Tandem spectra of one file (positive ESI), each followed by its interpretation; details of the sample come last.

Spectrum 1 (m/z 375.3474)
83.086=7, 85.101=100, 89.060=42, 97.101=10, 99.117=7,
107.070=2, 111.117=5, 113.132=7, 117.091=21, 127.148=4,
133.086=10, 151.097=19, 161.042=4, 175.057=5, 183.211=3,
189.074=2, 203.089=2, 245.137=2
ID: C22H47O4+; most likely C22H46O4 as [M+H]+. No structure assigned. Class: Organooxygen compounds. RT = 6.0 min.
Ranked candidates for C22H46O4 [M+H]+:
  2-[2-(2-hexadecoxyethoxy)ethoxy]ethanol, CCCCCCCCCCCCCCCCOCCOCCOCCO, p=0.18
  CCCCCCCCCCCCCOCC(C)OCC(C)OCC(C)O (in silico), p=0.13
  1-(2-hexyldecoxy)-3-(2-hydroxypropoxy)propan-2-ol, CCCCCCCCC(CCCCCC)COCC(O)COCC(C)O, p=0.03
  something else, p=0.66
Peak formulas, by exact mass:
  83.086 C6H11+
  85.101 C6H13+
  97.101 C7H13+
  99.117 C7H15+
  111.117 C8H15+
  113.132 C8H17+
  117.091 C6H13O2+
  127.148 C9H19+
  151.097 C6H15O4+

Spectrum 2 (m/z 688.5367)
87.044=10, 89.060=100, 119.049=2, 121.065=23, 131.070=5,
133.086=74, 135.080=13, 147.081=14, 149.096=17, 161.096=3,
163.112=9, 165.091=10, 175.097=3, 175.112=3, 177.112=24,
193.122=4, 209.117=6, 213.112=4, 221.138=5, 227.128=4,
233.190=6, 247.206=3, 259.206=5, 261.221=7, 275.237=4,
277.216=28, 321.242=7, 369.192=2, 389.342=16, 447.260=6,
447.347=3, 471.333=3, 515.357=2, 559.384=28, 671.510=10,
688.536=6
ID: Composition C38H74NO9+; not identified further. RT = 6.0 min.
Peak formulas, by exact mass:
  87.044 C4H7O2+
  121.065 C8H9O+
  131.070 C6H11O3+
  135.080 C9H11O+
  147.081 C10H11O+
  149.096 C10H13O+
  163.112 C11H15O+
  165.091 C10H13O2+
  193.122 C12H17O2+
  209.117 C12H17O3+
  227.128 C12H19O4+
  233.190 C16H25O+
  259.206 C18H27O+
  261.221 C18H29O+
  275.237 C19H31O+
  277.216 C18H29O2+
  321.242 C20H33O3+
  447.260 C22H39O9+
  559.384 C30H55O9+
  671.510 C38H71O9+ (NH3 lost)
  688.536 C38H74NO9+ (precursor)

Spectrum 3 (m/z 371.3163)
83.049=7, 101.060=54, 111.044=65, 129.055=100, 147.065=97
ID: [M+H]+ of Di(2-ethylhexyl) adipate (C22H42O4); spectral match. CCCCC(CC)COC(=O)CCCCC(=O)OCC(CC)CCCC. (Lipids and lipid-like molecules / Fatty Acyls). RT = 6.0 min.
Peak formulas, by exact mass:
  83.049 C5H7O+
  101.060 C5H9O2+
  111.044 C6H7O2+
  129.055 C6H9O3+
  147.065 C6H11O4+

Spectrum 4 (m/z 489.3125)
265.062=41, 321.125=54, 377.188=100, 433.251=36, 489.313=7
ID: C29H46O4P+; most likely C29H45O4P as [M+H]+. No structure assigned. Class: Organic phosphoric acids and derivatives. RT = 6.0 min.
Ranked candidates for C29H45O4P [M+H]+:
  bis(2,4-ditert-butylphenyl) methyl phosphate, COP(=O)(Oc1ccc(C(C)(C)C)cc1C(C)(C)C)Oc1ccc(C(C)(C)C)cc1C(C)(C)C, p=0.30
  Cc1cc(C(C)(C)C)c(OP(=O)(O)Oc2ccc(C(C)(C)C)cc2C(C)(C)C)c(C(C)(C)C)c1 (in silico), p=0.08
  something else, p=0.62
Peak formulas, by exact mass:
  265.062 C13H14O4P+
  321.125 C17H22O4P+
  377.188 C21H30O4P+
  433.251 C25H38O4P+ (C4H8 lost)
  489.313 C29H46O4P+ (precursor)

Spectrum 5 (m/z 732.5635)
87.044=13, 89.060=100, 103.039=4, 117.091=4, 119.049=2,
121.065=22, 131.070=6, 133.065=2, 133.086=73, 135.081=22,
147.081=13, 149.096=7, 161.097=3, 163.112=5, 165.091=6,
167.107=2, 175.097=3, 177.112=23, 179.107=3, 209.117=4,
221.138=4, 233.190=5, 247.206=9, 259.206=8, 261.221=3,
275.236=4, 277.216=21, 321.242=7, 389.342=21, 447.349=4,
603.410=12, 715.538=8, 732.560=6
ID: Composition C40H78NO10+; not identified further. RT = 6.1 min.
Peak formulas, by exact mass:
  87.044 C4H7O2+
  103.039 C4H7O3+
  121.065 C8H9O+
  131.070 C6H11O3+
  135.081 C9H11O+
  147.081 C10H11O+
  149.096 C10H13O+
  163.112 C11H15O+
  165.091 C10H13O2+
  233.190 C16H25O+
  247.206 C17H27O+
  259.206 C18H27O+
  277.216 C18H29O2+
  321.242 C20H33O3+
  389.342 C26H45O2+
  603.410 C32H59O10+
  715.538 C40H75O10+ (NH3 lost)
  732.560 C40H78NO10+ (precursor)

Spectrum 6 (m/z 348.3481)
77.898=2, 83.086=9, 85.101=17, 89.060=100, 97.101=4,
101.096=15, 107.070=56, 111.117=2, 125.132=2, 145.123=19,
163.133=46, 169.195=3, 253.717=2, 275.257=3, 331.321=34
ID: C20H46NO3+; most likely C20H42O3 as [M+NH4]+. No structure assigned. Class: Organooxygen compounds. RT = 6.1 min.
Ranked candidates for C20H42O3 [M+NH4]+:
  1-[2-(2-butoxyethoxy)ethoxy]dodecane, CCCCCCCCCCCCOCCOCCOCCCC, p=0.44
  something else, p=0.56
Peak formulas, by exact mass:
  83.086 C6H11+
  85.101 C6H13+
  101.096 C6H13O+
  107.070 C4H11O3+
  145.123 C8H17O2+
  163.133 C8H19O3+
  331.321 C20H43O3+ (NH3 lost)

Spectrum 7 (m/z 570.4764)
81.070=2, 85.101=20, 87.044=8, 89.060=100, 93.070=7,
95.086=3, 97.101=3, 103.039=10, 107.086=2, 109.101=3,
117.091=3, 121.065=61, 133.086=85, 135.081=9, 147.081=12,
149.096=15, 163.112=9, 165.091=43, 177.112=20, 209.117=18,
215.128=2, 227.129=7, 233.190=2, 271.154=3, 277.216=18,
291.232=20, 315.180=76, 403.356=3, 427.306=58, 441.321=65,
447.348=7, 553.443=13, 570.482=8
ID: C33H64NO6+; most likely C33H60O6 as [M+NH4]+. No structure assigned. RT = 6.1 min.
Peak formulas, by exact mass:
  85.101 C6H13+
  87.044 C4H7O2+
  93.070 C7H9+
  103.039 C4H7O3+
  121.065 C8H9O+
  135.081 C9H11O+
  147.081 C10H11O+
  149.096 C10H13O+
  163.112 C11H15O+
  165.091 C10H13O2+
  209.117 C12H17O3+
  227.129 C12H19O4+
  277.216 C18H29O2+
  291.232 C19H31O2+
  315.180 C16H27O6+
  427.306 C24H43O6+
  441.321 C25H45O6+

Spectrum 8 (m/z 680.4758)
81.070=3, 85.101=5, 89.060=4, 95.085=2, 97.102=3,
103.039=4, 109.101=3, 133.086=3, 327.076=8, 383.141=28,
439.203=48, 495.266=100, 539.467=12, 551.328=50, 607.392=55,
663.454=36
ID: No annotation. RT = 6.1 min

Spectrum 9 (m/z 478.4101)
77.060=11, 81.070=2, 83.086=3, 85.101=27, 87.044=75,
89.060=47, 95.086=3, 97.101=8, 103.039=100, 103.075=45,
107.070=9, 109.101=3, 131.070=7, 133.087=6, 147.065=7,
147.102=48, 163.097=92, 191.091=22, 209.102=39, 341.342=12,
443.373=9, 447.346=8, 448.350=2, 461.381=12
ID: C26H56NO6+; most likely C26H52O6 as [M+NH4]+. No structure assigned. RT = 6.1 min.
Ranked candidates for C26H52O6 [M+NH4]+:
  2-[2-[2-(2-octadecoxyethoxy)ethoxy]ethoxy]acetic acid, CCCCCCCCCCCCCCCCCCOCCOCCOCCOCC(=O)O, p=0.23
  something else, p=0.77
Peak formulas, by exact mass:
  77.060 C3H9O2+
  85.101 C6H13+
  87.044 C4H7O2+
  97.101 C7H13+
  103.039 C4H7O3+
  103.075 C5H11O2+
  107.070 C4H11O3+
  131.070 C6H11O3+
  147.065 C6H11O4+
  147.102 C7H15O3+
  163.097 C7H15O4+
  191.091 C8H15O5+
  209.102 C8H17O6+
  341.342 C22H45O2+
  443.373 C26H51O5+ (H2O + NH3 lost)

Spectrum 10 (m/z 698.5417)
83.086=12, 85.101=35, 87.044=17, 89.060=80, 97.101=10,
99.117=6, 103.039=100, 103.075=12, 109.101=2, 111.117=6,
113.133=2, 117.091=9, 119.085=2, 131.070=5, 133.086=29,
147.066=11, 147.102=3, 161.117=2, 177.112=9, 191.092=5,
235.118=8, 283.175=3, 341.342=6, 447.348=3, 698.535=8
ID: C36H76NO11+; most likely C36H72O11 as [M+NH4]+. No structure assigned. Class: Carboxylic acids and derivatives. RT = 6.1 min.
Ranked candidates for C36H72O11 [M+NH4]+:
  CCCCCCCCCCCCCCCCCCOCCOCCOCCOCCOCCOCCOCCOCCOCC(=O)O, p=0.49
  something else, p=0.51
Peak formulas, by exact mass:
  83.086 C6H11+
  85.101 C6H13+
  87.044 C4H7O2+
  89.060 C4H9O2+
  97.101 C7H13+
  99.117 C7H15+
  103.039 C4H7O3+
  103.075 C5H11O2+
  111.117 C8H15+
  117.091 C6H13O2+
  131.070 C6H11O3+
  133.086 C6H13O3+
  147.066 C6H11O4+
  177.112 C8H17O4+
  191.092 C8H15O5+
  235.118 C10H19O6+
  341.342 C22H45O2+
  698.535 C36H76NO11+ (precursor)

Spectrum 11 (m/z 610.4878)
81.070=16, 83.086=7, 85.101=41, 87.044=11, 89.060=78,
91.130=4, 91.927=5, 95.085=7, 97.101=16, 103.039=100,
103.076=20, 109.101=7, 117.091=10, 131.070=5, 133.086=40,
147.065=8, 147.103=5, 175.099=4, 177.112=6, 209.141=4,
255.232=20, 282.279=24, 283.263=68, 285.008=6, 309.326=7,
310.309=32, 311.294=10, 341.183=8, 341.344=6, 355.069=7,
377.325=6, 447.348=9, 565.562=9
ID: Composition C32H68NO9+; not identified further. RT = 6.2 min.
Peak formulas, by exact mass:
  81.070 C6H9+
  83.086 C6H11+
  85.101 C6H13+
  87.044 C4H7O2+
  95.085 C7H11+
  97.101 C7H13+
  103.039 C4H7O3+
  103.076 C5H11O2+
  109.101 C8H13+
  117.091 C6H13O2+
  131.070 C6H11O3+
  147.065 C6H11O4+
  147.103 C7H15O3+
  255.232 C16H31O2+
  282.279 C18H36NO+
  283.263 C18H35O2+
  310.309 C20H40NO+
  311.294 C20H39O2+
  377.325 C21H45O5+

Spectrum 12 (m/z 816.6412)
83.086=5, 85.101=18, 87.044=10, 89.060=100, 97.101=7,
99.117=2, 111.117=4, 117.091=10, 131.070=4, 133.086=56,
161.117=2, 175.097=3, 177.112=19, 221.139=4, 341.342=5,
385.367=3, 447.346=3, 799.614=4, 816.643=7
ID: C42H90NO13+; most likely C42H86O13 as [M+NH4]+. No structure assigned. Class: Organooxygen compounds. RT = 6.2 min.
Ranked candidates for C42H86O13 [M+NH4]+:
  CCCCCCCCCCCCCCCCCCOCCOCCOCCOCCOCCOCCOCCOCCOCCOCCOCCOCCO, p=0.30
  something else, p=0.70
Peak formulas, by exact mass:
  83.086 C6H11+
  85.101 C6H13+
  87.044 C4H7O2+
  89.060 C4H9O2+
  97.101 C7H13+
  117.091 C6H13O2+
  133.086 C6H13O3+
  177.112 C8H17O4+
  341.342 C22H45O2+
  816.643 C42H90NO13+ (precursor)

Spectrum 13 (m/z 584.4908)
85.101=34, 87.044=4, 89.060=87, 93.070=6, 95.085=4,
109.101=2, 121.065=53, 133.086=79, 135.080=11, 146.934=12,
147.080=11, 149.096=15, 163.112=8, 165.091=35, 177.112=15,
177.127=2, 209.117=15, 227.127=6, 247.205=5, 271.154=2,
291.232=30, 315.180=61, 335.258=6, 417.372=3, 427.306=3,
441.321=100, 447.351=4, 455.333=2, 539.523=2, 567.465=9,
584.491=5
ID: C34H66NO6+; most likely C34H62O6 as [M+NH4]+. No structure assigned. RT = 6.2 min.
Peak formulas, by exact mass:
  85.101 C6H13+
  87.044 C4H7O2+
  93.070 C7H9+
  95.085 C7H11+
  121.065 C8H9O+
  135.080 C9H11O+
  147.080 C10H11O+
  149.096 C10H13O+
  163.112 C11H15O+
  165.091 C10H13O2+
  209.117 C12H17O3+
  227.127 C12H19O4+
  247.205 C17H27O+
  291.232 C19H31O2+
  315.180 C16H27O6+
  441.321 C25H45O6+
  567.465 C34H63O6+ (NH3 lost)
  584.491 C34H66NO6+ (precursor)

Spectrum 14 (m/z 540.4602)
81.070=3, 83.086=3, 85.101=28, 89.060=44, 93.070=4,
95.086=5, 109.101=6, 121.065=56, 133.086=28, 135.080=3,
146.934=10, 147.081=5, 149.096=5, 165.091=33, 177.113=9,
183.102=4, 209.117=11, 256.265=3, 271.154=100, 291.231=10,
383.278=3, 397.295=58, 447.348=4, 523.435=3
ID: C32H62NO5+; most likely C32H58O5 as [M+NH4]+. No structure assigned. RT = 6.2 min.
Peak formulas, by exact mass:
  85.101 C6H13+
  93.070 C7H9+
  95.086 C7H11+
  109.101 C8H13+
  121.065 C8H9O+
  147.081 C10H11O+
  149.096 C10H13O+
  165.091 C10H13O2+
  209.117 C12H17O3+
  271.154 C14H23O5+
  291.231 C19H31O2+
  397.295 C23H41O5+

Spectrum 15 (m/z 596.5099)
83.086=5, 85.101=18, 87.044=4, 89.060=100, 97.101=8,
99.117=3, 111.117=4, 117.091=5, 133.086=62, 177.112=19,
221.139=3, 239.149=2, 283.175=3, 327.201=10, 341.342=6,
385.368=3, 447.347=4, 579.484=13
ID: C32H70NO8+; most likely C32H66O8 as [M+NH4]+. No structure assigned. Class: Organooxygen compounds. RT = 6.3 min.
Ranked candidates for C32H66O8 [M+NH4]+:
  CCCCCCCCCCCCCCCCCCOCCOCCOCCOCCOCCOCCOCCO, p=0.51
  something else, p=0.49
Peak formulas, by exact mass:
  83.086 C6H11+
  85.101 C6H13+
  97.101 C7H13+
  111.117 C8H15+
  117.091 C6H13O2+
  327.201 C14H31O8+
  579.484 C32H67O8+ (NH3 lost)

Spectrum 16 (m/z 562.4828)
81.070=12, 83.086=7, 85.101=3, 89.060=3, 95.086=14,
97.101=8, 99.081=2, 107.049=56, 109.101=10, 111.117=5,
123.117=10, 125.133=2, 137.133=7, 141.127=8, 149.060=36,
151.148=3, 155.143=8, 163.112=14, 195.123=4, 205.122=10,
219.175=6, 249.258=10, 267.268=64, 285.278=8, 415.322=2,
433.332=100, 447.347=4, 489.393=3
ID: C35H64NO4+; most likely C35H60O4 as [M+NH4]+. No structure assigned. RT = 6.4 min.
Ranked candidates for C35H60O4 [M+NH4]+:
  3-(3,5-ditert-butyl-4-hydroxyphenyl)propanoyl octadecanoate, CCCCCCCCCCCCCCCCCC(=O)OC(=O)CCc1cc(C(C)(C)C)c(O)c(C(C)(C)C)c1, p=0.10
  something else, p=0.90
Peak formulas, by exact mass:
  81.070 C6H9+
  83.086 C6H11+
  95.086 C7H11+
  97.101 C7H13+
  107.049 C7H7O+
  109.101 C8H13+
  111.117 C8H15+
  123.117 C9H15+
  137.133 C10H17+
  141.127 C9H17O+
  149.060 C9H9O2+
  155.143 C10H19O+
  163.112 C11H15O+
  205.122 C13H17O2+
  219.175 C15H23O+
  249.258 C18H33+
  267.268 C18H35O+
  285.278 C18H37O2+
  433.332 C27H45O4+
  447.347 C28H47O4+

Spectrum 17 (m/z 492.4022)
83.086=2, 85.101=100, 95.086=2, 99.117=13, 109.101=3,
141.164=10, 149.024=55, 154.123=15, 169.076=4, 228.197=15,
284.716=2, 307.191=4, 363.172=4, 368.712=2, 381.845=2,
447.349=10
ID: C30H54NO4+; most likely C30H50O4 as [M+NH4]+. No structure assigned. Class: Benzene and substituted derivatives. RT = 6.4 min.
Ranked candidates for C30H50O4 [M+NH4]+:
  Diundecyl phthalate, CCCCCCCCCCCOC(=O)c1ccccc1C(=O)OCCCCCCCCCCC, p=0.04
  bis(9-methyldecyl) benzene-1,4-dicarboxylate, CC(C)CCCCCCCCOC(=O)c1ccc(C(=O)OCCCCCCCCC(C)C)cc1, p=0.03
  CCCCCCCCCCCCOC(=O)c1ccc(C(=O)OCCCCCCCCCC)cc1 (in silico), p=0.03
  something else, p=0.90
Peak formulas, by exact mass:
  85.101 C6H13+
  99.117 C7H15+
  141.164 C10H21+
  149.024 C8H5O3+
  154.123 C9H16NO+
  228.197 C13H26NO2+
  447.349 C28H47O4+ (C2H7N lost)

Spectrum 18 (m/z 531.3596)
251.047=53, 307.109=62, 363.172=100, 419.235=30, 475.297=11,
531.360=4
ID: C32H52O4P+; most likely C32H51O4P as [M+H]+. No structure assigned. Class: Organic phosphoric acids and derivatives. RT = 6.4 min.
Ranked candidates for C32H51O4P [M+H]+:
  CCCCOP(=O)(Oc1ccc(C(C)(C)C)cc1C(C)(C)C)Oc1ccc(C(C)(C)C)cc1C(C)(C)C (in silico), p=0.16
  something else, p=0.84
Peak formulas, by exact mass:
  251.047 C12H12O4P+
  307.109 C16H20O4P+
  363.172 C20H28O4P+
  419.235 C24H36O4P+
  475.297 C28H44O4P+ (C4H8 lost)
  531.360 C32H52O4P+ (precursor)

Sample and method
Sample origin: Amycolatopsis
Instrument: Q-Exactive
Preparation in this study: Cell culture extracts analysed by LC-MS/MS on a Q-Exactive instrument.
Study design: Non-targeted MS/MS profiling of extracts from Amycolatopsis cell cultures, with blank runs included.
Method: Q-Exactive LC-MS/MS
Material: cell culture extract
Data set: Amycolatopsis Extracts
